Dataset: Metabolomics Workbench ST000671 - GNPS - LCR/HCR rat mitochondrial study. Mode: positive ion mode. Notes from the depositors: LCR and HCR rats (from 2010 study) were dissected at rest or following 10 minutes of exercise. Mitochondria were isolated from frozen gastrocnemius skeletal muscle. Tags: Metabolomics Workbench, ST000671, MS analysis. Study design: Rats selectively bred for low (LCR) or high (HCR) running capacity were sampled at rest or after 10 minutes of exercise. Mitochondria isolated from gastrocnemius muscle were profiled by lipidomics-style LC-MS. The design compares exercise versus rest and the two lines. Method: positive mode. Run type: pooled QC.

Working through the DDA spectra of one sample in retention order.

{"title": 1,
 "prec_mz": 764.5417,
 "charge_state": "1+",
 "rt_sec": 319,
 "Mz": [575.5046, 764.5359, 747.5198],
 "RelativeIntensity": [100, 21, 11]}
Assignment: PG 34:2, C40H75O10P, [M+NH4]+; phosphatidylglycerol (or its isomer BMP) by its class-specific fragments. Sum composition; the individual chains are not resolved.
Annotated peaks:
  575.5046 C37H67O4+ loss of C3H12NO6P
  747.5198 C40H76O10P+ loss of NH3
  764.5359 precursor

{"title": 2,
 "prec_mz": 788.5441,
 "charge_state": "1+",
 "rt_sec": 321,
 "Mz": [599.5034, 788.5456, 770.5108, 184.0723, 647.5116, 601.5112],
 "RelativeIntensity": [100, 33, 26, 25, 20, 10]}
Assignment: Tentative composition C42H79NO10P+. Class: Glycerophospholipids. (p = 0.82).
Annotated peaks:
  184.0723 C5H15NO4P+
  599.5034 C39H67O4+ loss of C3H12NO6P
  770.5108 C42H75O10P+•
  788.5456 precursor

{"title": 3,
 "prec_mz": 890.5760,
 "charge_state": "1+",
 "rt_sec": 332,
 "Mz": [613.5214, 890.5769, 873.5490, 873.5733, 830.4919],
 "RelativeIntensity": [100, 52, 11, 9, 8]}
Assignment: PI 37:4, C46H81O13P, [M+NH4]+; phosphatidylinositol by its class-specific fragments.
Annotated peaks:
  613.5214 C40H69O4+
  873.5490 C46H82O13P+ loss of NH3
  890.5769 precursor

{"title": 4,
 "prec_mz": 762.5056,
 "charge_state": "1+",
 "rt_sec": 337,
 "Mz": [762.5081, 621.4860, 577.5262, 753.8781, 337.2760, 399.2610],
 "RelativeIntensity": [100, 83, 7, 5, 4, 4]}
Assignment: phosphatidylethanolamine; PE 38:7; C43H72NO8P; [M+H]+.

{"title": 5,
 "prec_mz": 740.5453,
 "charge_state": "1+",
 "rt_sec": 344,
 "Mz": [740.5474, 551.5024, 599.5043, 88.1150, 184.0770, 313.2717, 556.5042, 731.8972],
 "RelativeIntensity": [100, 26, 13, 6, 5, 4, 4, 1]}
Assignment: Precursor ion composition C38H79NO10P+; no structure assigned.
Annotated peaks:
  184.0770 C12H10NO+
  551.5024 C35H67O4+ loss of C3H12NO6P
  740.5474 precursor

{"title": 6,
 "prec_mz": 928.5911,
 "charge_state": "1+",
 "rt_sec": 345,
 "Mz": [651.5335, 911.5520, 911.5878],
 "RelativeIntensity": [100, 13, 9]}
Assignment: [M+NH4]+ of PI 40:6, C49H83O13P (rule-based lipid annotation). Only the total of carbons and double bonds is known.

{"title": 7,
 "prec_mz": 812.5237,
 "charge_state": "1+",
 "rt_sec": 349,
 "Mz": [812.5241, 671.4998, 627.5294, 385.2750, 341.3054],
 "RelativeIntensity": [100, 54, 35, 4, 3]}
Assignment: Level 3: PE 42:10 | C47H74NO8P | [M+H]+.
Annotated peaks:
  341.3054 C21H41O3+
  385.2750 C25H37O3+
  812.5241 precursor

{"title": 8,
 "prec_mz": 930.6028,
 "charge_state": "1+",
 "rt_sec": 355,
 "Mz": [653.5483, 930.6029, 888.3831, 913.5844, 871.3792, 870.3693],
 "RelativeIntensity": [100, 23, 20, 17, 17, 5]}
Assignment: PI 40:5, C49H85O13P, [M+NH4]+; phosphatidylinositol by its class-specific fragments.
Annotated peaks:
  913.5844 C49H86O13P+ loss of NH3
  930.6029 precursor

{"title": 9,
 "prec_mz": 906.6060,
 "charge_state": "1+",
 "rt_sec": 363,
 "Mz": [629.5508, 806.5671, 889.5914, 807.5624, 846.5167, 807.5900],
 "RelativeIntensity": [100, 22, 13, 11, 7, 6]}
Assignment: Composition C47H89NO13P+; not identified further. Class: Glycerophospholipids. (p = 1.00).
Annotated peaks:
  629.5508 C41H73O4+

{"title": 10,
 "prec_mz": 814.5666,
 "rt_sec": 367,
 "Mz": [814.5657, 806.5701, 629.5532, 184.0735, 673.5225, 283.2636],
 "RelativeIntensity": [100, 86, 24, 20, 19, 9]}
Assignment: Unassigned.

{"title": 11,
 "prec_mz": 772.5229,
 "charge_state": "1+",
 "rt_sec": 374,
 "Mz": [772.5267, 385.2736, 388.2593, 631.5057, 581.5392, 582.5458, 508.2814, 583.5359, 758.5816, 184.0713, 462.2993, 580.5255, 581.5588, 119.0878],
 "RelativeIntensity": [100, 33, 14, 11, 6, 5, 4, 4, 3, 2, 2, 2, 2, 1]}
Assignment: Composition C45H75NO7P+; not identified further. Class: Glycerophospholipids. (p = 0.99).
Annotated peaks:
  388.2593 C20H39NO4P+
  508.2814 C27H43NO6P+
  772.5267 precursor

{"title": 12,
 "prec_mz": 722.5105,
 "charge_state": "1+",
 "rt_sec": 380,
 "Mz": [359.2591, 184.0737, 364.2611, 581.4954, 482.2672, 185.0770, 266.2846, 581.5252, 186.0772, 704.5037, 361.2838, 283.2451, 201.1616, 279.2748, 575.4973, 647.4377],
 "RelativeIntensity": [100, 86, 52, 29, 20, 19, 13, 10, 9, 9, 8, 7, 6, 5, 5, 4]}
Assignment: Composition C41H73NO7P+; not identified further. Class: Glycerophospholipids. (p = 1.00).
Annotated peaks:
  184.0737 C5H15NO4P+
  266.2846 C18H36N+
  359.2591 C23H35O3+
  364.2611 C18H39NO4P+
  482.2672 C25H41NO6P+
  581.4954 C39H65O3+ loss of C2H8NO4P
  704.5037 C41H71NO6P+ loss of H2O

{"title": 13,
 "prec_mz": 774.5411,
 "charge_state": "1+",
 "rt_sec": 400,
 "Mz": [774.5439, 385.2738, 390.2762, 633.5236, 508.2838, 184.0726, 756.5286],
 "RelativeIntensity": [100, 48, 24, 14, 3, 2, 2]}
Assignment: Composition C45H77NO7P+; not identified further. Class: Glycerophospholipids. (p = 1.00).
Annotated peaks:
  184.0726 C5H15NO4P+
  390.2762 C20H41NO4P+
  508.2838 C27H43NO6P+
  633.5236 C43H69O3+ loss of C2H8NO4P
  756.5286 C45H75NO6P+ loss of H2O
  774.5439 precursor

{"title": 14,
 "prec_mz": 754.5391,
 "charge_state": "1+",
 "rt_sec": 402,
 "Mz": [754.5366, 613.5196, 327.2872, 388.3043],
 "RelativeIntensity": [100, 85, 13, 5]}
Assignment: phosphatidylethanolamine; PE 37:4; C42H76NO8P; [M+H]+.
Annotated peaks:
  388.3043 C21H42NO5+
  613.5196 C40H69O4+ loss of C2H8NO4P
  754.5366 precursor

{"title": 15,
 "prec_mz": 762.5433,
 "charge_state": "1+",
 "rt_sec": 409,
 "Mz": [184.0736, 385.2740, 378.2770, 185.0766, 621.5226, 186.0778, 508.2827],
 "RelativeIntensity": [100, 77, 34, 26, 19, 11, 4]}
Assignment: Composition C44H77NO7P+; not identified further. Class: Glycerophospholipids. (p = 1.00).
Annotated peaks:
  184.0736 C5H15NO4P+
  508.2827 C27H43NO6P+

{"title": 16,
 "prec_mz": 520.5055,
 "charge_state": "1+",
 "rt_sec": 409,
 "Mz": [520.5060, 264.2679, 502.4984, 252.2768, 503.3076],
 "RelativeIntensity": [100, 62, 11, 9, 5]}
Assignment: Cer 18:1;O2/16:0, C34H67NO3, [M+H-H2O]+; ceramide by its class-specific fragments. Double-bond positions are not determined.
Annotated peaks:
  264.2679 C18H34N+
  502.4984 C34H64NO+ loss of H2O
  520.5060 precursor

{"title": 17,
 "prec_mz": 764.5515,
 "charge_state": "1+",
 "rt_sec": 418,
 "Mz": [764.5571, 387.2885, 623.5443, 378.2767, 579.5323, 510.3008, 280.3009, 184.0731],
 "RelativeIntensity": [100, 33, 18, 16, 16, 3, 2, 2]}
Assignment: C44H79NO7P+; most likely C44H78NO7P as [M+H]+. No structure assigned. Class: Glycerophospholipids. (p = 0.99).
Annotated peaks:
  184.0731 C5H15NO4P+
  280.3009 C19H38N+
  378.2767 C19H41NO4P+
  387.2885 C25H39O3+
  510.3008 C27H45NO6P+
  579.5323 C37H71O4+ loss of C7H8NO3P
  623.5443 C42H71O3+ loss of C2H8NO4P
  764.5571 precursor

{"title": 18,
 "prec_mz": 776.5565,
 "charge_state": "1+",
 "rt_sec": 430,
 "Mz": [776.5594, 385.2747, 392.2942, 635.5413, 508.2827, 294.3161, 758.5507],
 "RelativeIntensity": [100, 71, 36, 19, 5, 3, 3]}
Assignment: Composition C45H79NO7P+; not identified further. Class: Glycerophospholipids. (p = 1.00).
Annotated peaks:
  294.3161 C20H40N+
  385.2747 C25H37O3+
  508.2827 C27H43NO6P+
  635.5413 C43H71O3+ loss of C2H8NO4P
  758.5507 C45H77NO6P+ loss of H2O
  776.5594 precursor

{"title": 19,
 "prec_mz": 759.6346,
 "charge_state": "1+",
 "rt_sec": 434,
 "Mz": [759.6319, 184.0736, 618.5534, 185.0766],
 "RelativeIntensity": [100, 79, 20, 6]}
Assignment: Level 3: SM 38:1;O2 | C43H87N2O6P | [M+H]+. Sum composition; the individual chains are not resolved.
Annotated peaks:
  184.0736 C5H15NO4P+
  759.6319 precursor

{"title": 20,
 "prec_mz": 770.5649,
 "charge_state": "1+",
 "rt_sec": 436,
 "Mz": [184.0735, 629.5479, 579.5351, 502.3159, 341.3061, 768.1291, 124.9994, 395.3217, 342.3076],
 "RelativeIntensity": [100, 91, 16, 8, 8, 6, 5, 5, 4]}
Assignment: Composition C43H81NO8P+; not identified further. Class: Glycerophospholipids. (p = 1.00).
Annotated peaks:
  124.9994 C2H6O4P+
  184.0735 C5H15NO4P+
  341.3061 C21H41O3+
  579.5351 C37H71O4+ loss of C6H10NO4P
  629.5479 C41H73O4+ loss of C2H8NO4P

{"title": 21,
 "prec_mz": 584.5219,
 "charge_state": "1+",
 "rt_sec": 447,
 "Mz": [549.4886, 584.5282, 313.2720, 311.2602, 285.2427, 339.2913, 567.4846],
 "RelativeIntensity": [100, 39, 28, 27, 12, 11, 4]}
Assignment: Lipid: DG 32:1 (C35H66O5, [M+NH4]+). Sum composition; the individual chains are not resolved.
Annotated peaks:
  285.2427 C17H33O3+
  311.2602 C19H35O3+
  313.2720 C19H37O3+
  339.2913 C21H39O3+
  549.4886 C35H65O4+ loss of H2O + NH3
  584.5282 precursor

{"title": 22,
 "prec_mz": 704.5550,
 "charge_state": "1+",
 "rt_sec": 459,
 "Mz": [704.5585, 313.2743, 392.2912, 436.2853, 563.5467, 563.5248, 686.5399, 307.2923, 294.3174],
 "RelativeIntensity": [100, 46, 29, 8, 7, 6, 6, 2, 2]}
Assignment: Lipid PE O-34:1 (C39H78NO7P, [M+H]+); chains and positions are not fixed. (p = 0.92).
Annotated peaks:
  294.3174 C20H40N+
  313.2743 C19H37O3+
  392.2912 C20H43NO4P+
  436.2853 C21H43NO6P+
  704.5585 precursor

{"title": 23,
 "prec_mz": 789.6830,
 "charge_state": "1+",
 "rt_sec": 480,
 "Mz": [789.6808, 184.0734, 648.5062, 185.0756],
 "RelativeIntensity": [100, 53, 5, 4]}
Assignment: [M+H]+ of SM 40:0;O2, C45H93N2O6P (rule-based lipid annotation). Only the total of carbons and double bonds is known.
Annotated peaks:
  184.0734 C5H15NO4P+
  789.6808 precursor

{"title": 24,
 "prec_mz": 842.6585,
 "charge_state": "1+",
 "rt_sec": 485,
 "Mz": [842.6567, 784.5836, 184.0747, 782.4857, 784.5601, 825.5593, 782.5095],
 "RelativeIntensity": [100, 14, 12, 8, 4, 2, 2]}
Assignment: Fragments are those of a phosphatidylcholine. Mass fits PC 40:2, C48H92NO8P, as [M+H]+.
Annotated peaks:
  784.5836 C44H83NO8P+ loss of C4H10
  842.6567 precursor

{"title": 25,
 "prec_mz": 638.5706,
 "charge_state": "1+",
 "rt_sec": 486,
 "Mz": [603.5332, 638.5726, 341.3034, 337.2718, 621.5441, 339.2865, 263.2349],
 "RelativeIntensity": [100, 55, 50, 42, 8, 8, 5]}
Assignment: Lipid: DG 18:0_18:2 (C39H72O5, [M+NH4]+). Double-bond positions are not determined.
Annotated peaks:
  337.2718 C21H37O3+
  341.3034 C21H41O3+
  603.5332 C39H71O4+ loss of H2O + NH3
  621.5441 C39H73O5+ loss of NH3
  638.5726 precursor
